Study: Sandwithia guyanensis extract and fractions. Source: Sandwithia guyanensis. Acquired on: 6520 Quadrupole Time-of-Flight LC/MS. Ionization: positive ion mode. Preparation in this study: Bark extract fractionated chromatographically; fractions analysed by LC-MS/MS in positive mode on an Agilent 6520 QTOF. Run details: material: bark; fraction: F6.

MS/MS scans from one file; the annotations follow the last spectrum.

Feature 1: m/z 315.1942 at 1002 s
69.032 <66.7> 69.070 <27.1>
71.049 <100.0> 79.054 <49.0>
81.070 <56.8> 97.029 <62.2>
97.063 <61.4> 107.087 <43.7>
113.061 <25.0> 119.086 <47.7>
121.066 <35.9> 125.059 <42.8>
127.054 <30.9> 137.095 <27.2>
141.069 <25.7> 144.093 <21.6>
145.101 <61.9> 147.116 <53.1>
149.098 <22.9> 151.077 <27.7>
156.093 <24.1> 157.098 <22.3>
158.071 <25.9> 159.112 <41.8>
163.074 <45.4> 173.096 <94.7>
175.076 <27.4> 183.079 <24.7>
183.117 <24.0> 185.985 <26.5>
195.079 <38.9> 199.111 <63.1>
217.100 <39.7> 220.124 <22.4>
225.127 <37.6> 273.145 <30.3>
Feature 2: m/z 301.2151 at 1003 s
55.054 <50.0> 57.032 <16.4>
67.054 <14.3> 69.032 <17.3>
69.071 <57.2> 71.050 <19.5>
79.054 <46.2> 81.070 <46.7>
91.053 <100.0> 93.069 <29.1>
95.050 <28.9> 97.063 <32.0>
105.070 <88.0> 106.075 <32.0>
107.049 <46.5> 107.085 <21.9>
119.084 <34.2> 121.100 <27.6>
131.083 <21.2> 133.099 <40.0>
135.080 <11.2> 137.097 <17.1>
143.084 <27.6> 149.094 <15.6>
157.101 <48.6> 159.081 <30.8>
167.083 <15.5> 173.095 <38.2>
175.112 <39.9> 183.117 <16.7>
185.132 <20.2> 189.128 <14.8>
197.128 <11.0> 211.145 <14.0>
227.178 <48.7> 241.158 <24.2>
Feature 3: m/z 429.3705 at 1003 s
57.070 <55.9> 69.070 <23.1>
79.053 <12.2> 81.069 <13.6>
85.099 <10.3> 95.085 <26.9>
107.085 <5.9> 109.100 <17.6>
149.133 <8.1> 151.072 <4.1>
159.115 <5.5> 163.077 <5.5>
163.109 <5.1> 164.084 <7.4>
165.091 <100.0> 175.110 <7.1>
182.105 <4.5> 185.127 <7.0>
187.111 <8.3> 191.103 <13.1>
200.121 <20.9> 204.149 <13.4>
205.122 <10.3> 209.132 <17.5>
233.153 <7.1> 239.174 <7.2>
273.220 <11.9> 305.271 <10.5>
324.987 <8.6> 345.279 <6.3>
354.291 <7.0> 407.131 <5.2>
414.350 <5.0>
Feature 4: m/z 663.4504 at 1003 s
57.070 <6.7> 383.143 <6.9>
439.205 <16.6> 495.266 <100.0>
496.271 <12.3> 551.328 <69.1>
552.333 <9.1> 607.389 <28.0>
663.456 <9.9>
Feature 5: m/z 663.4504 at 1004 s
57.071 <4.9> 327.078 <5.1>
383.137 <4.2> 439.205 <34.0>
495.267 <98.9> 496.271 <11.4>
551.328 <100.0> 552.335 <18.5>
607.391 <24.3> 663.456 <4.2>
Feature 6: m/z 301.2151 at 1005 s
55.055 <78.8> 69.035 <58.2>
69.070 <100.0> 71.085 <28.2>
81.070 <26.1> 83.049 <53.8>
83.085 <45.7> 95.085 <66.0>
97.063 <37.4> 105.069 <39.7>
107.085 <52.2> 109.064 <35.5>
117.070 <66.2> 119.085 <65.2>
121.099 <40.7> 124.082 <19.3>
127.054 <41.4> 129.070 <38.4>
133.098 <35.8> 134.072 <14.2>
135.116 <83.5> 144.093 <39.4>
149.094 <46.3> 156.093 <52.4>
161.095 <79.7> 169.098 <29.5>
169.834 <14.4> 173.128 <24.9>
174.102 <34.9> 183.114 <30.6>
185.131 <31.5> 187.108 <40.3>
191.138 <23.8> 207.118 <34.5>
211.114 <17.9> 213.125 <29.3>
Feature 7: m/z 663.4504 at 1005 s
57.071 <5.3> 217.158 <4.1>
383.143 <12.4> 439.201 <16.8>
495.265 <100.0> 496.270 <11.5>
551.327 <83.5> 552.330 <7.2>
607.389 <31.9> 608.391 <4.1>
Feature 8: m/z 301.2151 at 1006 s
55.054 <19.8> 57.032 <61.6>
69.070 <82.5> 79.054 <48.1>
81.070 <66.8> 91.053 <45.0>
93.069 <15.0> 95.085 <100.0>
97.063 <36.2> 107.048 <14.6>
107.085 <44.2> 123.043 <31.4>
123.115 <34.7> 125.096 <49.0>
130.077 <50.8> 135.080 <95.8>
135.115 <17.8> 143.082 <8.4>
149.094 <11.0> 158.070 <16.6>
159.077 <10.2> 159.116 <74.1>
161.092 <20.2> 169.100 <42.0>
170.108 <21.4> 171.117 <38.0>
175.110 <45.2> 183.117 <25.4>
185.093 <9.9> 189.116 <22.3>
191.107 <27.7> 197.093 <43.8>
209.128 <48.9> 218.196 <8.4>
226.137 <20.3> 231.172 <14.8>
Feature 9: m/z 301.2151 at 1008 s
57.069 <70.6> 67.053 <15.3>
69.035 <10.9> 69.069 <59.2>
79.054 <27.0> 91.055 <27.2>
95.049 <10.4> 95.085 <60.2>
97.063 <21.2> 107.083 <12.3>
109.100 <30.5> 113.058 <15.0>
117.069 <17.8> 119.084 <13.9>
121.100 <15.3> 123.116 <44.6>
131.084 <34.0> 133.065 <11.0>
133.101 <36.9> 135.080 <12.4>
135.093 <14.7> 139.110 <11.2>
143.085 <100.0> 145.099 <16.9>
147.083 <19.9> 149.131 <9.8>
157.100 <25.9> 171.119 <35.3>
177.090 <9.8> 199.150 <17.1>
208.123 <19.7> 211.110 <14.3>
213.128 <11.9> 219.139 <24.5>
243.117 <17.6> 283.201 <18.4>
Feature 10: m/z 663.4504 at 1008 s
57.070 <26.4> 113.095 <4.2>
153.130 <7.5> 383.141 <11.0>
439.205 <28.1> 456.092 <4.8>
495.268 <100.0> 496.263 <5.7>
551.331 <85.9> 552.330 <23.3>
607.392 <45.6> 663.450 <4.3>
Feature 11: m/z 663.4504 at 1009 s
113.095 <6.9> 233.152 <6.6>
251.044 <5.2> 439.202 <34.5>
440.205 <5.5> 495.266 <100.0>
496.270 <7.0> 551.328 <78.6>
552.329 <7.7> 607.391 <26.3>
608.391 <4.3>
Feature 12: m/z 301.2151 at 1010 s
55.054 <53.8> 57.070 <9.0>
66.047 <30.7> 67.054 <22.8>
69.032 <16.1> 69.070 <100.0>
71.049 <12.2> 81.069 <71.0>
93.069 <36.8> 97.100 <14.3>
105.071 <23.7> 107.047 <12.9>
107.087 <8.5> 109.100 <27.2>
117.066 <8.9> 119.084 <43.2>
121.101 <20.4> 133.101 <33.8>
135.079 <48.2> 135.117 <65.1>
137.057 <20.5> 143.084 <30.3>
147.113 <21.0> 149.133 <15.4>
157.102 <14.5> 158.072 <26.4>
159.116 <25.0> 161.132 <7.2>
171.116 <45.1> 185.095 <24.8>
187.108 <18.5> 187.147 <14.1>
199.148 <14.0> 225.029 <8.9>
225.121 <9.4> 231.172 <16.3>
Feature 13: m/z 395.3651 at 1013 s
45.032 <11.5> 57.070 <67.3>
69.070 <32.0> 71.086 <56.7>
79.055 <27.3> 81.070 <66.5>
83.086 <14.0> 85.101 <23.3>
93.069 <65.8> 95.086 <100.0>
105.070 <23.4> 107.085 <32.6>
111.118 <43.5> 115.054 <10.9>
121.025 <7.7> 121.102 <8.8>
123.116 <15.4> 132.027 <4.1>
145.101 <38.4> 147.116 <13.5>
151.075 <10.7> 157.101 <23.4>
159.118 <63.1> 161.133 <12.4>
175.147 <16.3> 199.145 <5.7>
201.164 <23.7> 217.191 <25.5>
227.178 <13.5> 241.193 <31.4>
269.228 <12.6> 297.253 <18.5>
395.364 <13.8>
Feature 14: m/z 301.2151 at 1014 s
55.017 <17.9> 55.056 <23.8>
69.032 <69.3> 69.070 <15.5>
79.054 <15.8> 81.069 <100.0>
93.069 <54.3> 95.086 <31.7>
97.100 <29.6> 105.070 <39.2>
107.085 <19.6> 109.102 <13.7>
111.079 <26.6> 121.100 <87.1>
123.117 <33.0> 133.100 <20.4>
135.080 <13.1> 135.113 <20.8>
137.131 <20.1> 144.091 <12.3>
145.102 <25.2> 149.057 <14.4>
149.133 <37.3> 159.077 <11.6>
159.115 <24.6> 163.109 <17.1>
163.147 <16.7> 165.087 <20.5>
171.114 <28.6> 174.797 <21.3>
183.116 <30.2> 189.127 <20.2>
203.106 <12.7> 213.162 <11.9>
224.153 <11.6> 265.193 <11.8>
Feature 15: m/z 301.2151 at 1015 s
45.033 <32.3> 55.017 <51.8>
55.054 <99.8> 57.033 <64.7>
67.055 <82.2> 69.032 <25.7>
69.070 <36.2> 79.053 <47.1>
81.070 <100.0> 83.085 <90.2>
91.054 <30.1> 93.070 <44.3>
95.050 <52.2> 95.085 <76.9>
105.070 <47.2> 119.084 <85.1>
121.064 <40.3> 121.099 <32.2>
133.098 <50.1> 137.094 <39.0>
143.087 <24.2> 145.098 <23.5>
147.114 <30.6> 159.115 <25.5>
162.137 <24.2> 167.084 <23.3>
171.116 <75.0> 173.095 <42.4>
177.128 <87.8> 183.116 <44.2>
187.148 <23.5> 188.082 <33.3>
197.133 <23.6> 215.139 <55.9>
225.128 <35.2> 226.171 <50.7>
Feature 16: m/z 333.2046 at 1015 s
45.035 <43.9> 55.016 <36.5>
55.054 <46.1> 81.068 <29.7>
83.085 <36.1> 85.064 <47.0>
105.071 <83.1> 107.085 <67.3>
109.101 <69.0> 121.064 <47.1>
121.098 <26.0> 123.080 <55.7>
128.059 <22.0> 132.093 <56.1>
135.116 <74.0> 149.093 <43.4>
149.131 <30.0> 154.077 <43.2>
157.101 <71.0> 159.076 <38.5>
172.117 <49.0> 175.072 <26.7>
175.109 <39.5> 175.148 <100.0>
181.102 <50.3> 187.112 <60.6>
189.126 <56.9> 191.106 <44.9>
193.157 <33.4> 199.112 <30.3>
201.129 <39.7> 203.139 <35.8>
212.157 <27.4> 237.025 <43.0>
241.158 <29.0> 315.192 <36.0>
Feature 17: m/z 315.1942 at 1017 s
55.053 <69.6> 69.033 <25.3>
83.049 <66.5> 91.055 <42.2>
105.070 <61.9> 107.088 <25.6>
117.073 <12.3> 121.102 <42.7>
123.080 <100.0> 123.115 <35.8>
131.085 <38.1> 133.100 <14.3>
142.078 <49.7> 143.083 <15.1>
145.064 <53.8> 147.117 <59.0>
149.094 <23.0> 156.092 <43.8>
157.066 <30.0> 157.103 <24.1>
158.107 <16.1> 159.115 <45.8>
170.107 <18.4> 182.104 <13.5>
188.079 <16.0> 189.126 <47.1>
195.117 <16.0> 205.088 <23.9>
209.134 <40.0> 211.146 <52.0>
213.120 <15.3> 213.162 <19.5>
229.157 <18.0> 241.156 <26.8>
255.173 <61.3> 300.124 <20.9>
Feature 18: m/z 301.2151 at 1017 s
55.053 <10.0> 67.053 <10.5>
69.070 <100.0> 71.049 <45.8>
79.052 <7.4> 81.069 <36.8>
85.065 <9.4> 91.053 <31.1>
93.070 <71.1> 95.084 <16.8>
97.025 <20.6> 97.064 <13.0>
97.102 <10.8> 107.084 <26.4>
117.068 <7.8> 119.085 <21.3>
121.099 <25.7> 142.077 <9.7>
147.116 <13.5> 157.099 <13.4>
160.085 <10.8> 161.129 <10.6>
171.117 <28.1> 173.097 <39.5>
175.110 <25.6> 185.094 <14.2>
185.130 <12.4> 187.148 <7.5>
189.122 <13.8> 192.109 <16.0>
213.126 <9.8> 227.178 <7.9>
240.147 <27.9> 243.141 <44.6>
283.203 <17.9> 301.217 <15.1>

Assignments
1 (315.1942): The ion is C20H27O3+.
Possible structures for C20H26O3 [M+H]+ (probability): 15% Momilactone A, C=CC1(C)CCC2C(=CC3OC(=O)C4(C)C(=O)CCC2(C)C34)C1 | 85% other
Peak formulas, by exact mass: 69.070: C5H9+ | 71.049: C4H7O+ | 79.054: C6H7+ | 81.070: C6H9+ | 97.029: C5H5O2+ | 113.061: C6H9O2+ | 119.086: C9H11+ | 121.066: C8H9O+ | 125.059: C7H9O2+ | 127.054: C10H7+ | 137.095: C9H13O+ | 144.093: C11H12+• | 145.101: C11H13+ | 156.093: C12H12+• | 173.096: C12H13O+ | 175.076: C11H11O2+ | 183.117: C14H15+ | 199.111: C14H15O+ | 220.124: C17H16+• | 225.127: C16H17O+ (C4H10O2 lost)
2 (301.2151): The ion is C20H29O2+.
Peak formulas, by exact mass: 55.054: C4H7+ | 67.054: C5H7+ | 69.071: C5H9+ | 71.050: C4H7O+ | 79.054: C6H7+ | 81.070: C6H9+ | 91.053: C7H7+ | 93.069: C7H9+ | 95.050: C6H7O+ | 105.070: C8H9+ | 107.049: C7H7O+ | 107.085: C8H11+ | 135.080: C9H11O+ | 137.097: C9H13O+ | 157.101: C12H13+ | 159.081: C11H11O+ | 173.095: C12H13O+ | 175.112: C12H15O+ | 183.117: C14H15+ | 185.132: C14H17+ | 189.128: C13H17O+ | 241.158: C17H21O+ (C3H8O lost)
3 (429.3705): The ion is C29H49O2+.
Peak formulas, by exact mass: 57.070: C4H9+ | 69.070: C5H9+ | 81.069: C6H9+ | 95.085: C7H11+ | 149.133: C11H17+ | 165.091: C10H13O2+ | 187.111: C13H15O+ | 205.122: C13H17O2+ | 209.132: C16H17+ | 233.153: C15H21O2+ | 345.279: C23H37O2+ (C6H12 lost)
4 (663.4504): C42H63O4P, seen as [M+H]+. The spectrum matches Tris(2,4-di-tert-butylphenyl)phosphate, CC(C)(C)c1ccc(OP(=O)(Oc2ccc(C(C)(C)C)cc2C(C)(C)C)Oc2ccc(C(C)(C)C)cc2C(C)(C)C)c(C(C)(C)C)c1 (MSI level 2).
Peak formulas, by exact mass: 439.205: C26H32O4P+ | 495.266: C30H40O4P+ | 551.328: C34H48O4P+ | 607.389: C38H56O4P+ (C4H8 lost) | 663.456: C42H64O4P+ precursor
5 (663.4504): [M+H]+, C42H63O4P, CC(C)(C)c1ccc(OP(=O)(Oc2ccc(C(C)(C)C)cc2C(C)(C)C)Oc2ccc(C(C)(C)C)cc2C(C)(C)C)c(C(C)(C)C)c1, Tris(2,4-di-tert-butylphenyl)phosphate [level 2].
Peak formulas, by exact mass: 439.205: C26H32O4P+ | 495.267: C30H40O4P+ | 551.328: C34H48O4P+ | 607.391: C38H56O4P+ (C4H8 lost) | 663.456: C42H64O4P+ precursor
6 (301.2151): The ion is C20H29O2+.
Peak formulas, by exact mass: 69.035: C4H5O+ | 69.070: C5H9+ | 71.085: C5H11+ | 81.070: C6H9+ | 83.049: C5H7O+ | 83.085: C6H11+ | 107.085: C8H11+ | 109.064: C7H9O+ | 117.070: C9H9+ | 119.085: C9H11+ | 127.054: C10H7+ | 129.070: C10H9+ | 134.072: C9H10O+• | 144.093: C11H12+• | 156.093: C12H12+• | 161.095: C11H13O+
7 (663.4504): [M+H]+ of Tris(2,4-di-tert-butylphenyl)phosphate (C42H63O4P); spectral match. CC(C)(C)c1ccc(OP(=O)(Oc2ccc(C(C)(C)C)cc2C(C)(C)C)Oc2ccc(C(C)(C)C)cc2C(C)(C)C)c(C(C)(C)C)c1.
Peak formulas, by exact mass: 495.265: C30H40O4P+ | 551.327: C34H48O4P+ | 607.389: C38H56O4P+ (C4H8 lost)
8 (301.2151): The ion is C20H29O2+.
Possible structures for C20H28O2 [M+H]+ (probability): 7% Villosin, C=C1CCC2C(C)(C)CCCC2(C)C1C=CC1=CCOC1=O | 7% 17-hydroxy-7-methylandrosta-1,4-dien-3-one, CC1CC2=CC(=O)C=CC2(C)C2CCC3(C)C(O)CCC3C12 | 86% other
Peak formulas, by exact mass: 55.054: C4H7+ | 69.070: C5H9+ | 79.054: C6H7+ | 81.070: C6H9+ | 91.053: C7H7+ | 93.069: C7H9+ | 95.085: C7H11+ | 107.048: C7H7O+ | 107.085: C8H11+ | 123.043: C7H7O2+ | 125.096: C8H13O+ | 130.077: C10H10+• | 135.080: C9H11O+ | 159.116: C12H15+ | 170.108: C13H14+• | 171.117: C13H15+ | 183.117: C14H15+ | 191.107: C12H15O2+
9 (301.2151): The ion is C20H29O2+.
Peak formulas, by exact mass: 57.069: C4H9+ | 69.069: C5H9+ | 79.054: C6H7+ | 91.055: C7H7+ | 95.049: C6H7O+ | 95.085: C7H11+ | 109.100: C8H13+ | 133.065: C9H9O+ | 133.101: C10H13+ | 135.080: C9H11O+ | 143.085: C11H11+ | 157.100: C12H13+ | 177.090: C11H13O2+ | 213.128: C15H17O+ (C5H12O lost)
10 (663.4504): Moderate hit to Tris(2,4-di-tert-butylphenyl)phosphate, CC(C)(C)c1ccc(OP(=O)(Oc2ccc(C(C)(C)C)cc2C(C)(C)C)Oc2ccc(C(C)(C)C)cc2C(C)(C)C)c(C(C)(C)C)c1; C42H63O4P as [M+H]+. The formula is firmer than the structure.
Peak formulas, by exact mass: 383.141: C22H24O4P+ | 439.205: C26H32O4P+ | 495.268: C30H40O4P+ | 551.331: C34H48O4P+ | 607.392: C38H56O4P+ (C4H8 lost) | 663.450: C42H64O4P+ precursor
11 (663.4504): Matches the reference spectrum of Tris(2,4-di-tert-butylphenyl)phosphate. Formula C42H63O4P, ion [M+H]+, structure CC(C)(C)c1ccc(OP(=O)(Oc2ccc(C(C)(C)C)cc2C(C)(C)C)Oc2ccc(C(C)(C)C)cc2C(C)(C)C)c(C(C)(C)C)c1.
Peak formulas, by exact mass: 439.202: C26H32O4P+ | 495.266: C30H40O4P+ | 551.328: C34H48O4P+ | 607.391: C38H56O4P+ (C4H8 lost)
12 (301.2151): The ion is C20H29O2+.
Peak formulas, by exact mass: 55.054: C4H7+ | 57.070: C4H9+ | 67.054: C5H7+ | 69.070: C5H9+ | 71.049: C4H7O+ | 81.069: C6H9+ | 93.069: C7H9+ | 97.100: C7H13+ | 133.101: C10H13+ | 135.117: C10H15+ | 149.133: C11H17+ | 157.102: C12H13+ | 158.072: C11H10O+• | 161.132: C12H17+ | 171.116: C13H15+ | 199.148: C15H19+
13 (395.3651): The ion is C29H47+.
Peak formulas, by exact mass: 57.070: C4H9+ | 69.070: C5H9+ | 71.086: C5H11+ | 81.070: C6H9+ | 83.086: C6H11+ | 85.101: C6H13+ | 93.069: C7H9+ | 95.086: C7H11+ | 105.070: C8H9+ | 107.085: C8H11+ | 111.118: C8H15+ | 115.054: C9H7+ | 145.101: C11H13+ | 157.101: C12H13+ | 159.118: C12H15+ | 161.133: C12H17+ | 201.164: C15H21+ | 395.364: C29H47+ precursor
14 (301.2151): The ion is C20H29O2+.
Peak formulas, by exact mass: 69.070: C5H9+ | 79.054: C6H7+ | 81.069: C6H9+ | 93.069: C7H9+ | 95.086: C7H11+ | 97.100: C7H13+ | 105.070: C8H9+ | 109.102: C8H13+ | 123.117: C9H15+ | 135.080: C9H11O+ | 149.133: C11H17+ | 183.116: C14H15+ | 189.127: C13H17O+ | 203.106: C13H15O2+ (C7H14 lost)
15 (301.2151): The ion is C20H29O2+.
Peak formulas, by exact mass: 45.033: C2H5O+ | 55.017: C3H3O+ | 55.054: C4H7+ | 57.033: C3H5O+ | 67.055: C5H7+ | 69.070: C5H9+ | 79.053: C6H7+ | 81.070: C6H9+ | 83.085: C6H11+ | 91.054: C7H7+ | 93.070: C7H9+ | 95.085: C7H11+ | 105.070: C8H9+ | 121.064: C8H9O+ | 177.128: C12H17O+ | 183.116: C14H15+ | 187.148: C14H19+ | 188.082: C12H12O2+• | 197.133: C15H17+
16 (333.2046): The ion is C20H29O4+.
Peak formulas, by exact mass: 55.054: C4H7+ | 83.085: C6H11+ | 105.071: C8H9+ | 107.085: C8H11+ | 109.101: C8H13+ | 121.064: C8H9O+ | 123.080: C8H11O+ | 132.093: C10H12+• | 135.116: C10H15+ | 157.101: C12H13+ | 175.148: C13H19+ | 181.102: C14H13+ | 187.112: C13H15O+ | 191.106: C12H15O2+ | 199.112: C14H15O+ | 212.157: C16H20+•
17 (315.1942): The ion is C20H27O3+.
Peak formulas, by exact mass: 55.053: C4H7+ | 69.033: C4H5O+ | 83.049: C5H7O+ | 91.055: C7H7+ | 105.070: C8H9+ | 123.080: C8H11O+ | 131.085: C10H11+ | 133.100: C10H13+ | 142.078: C11H10+• | 145.064: C10H9O+ | 147.117: C11H15+ | 195.117: C15H15+ | 255.173: C18H23O+ (C2H4O2 lost)
18 (301.2151): The ion is C20H29O2+.
Possible structures for C20H28O2 [M+H]+ (probability): 23% Norgesterone, C=CC1(O)CCC2C3CCC4=C(CCC(=O)C4)C3CCC21C | 5% Jolkinolide E, CC1=C2C=C3CCC4C(C)(C)CCCC4(C)C3CC2OC1=O | 72% other
Peak formulas, by exact mass: 55.053: C4H7+ | 67.053: C5H7+ | 69.070: C5H9+ | 71.049: C4H7O+ | 81.069: C6H9+ | 85.065: C5H9O+ | 93.070: C7H9+ | 97.102: C7H13+ | 119.085: C9H11+ | 171.117: C13H15+ | 173.097: C12H13O+ | 187.148: C14H19+ | 301.217: C20H29O2+ precursor
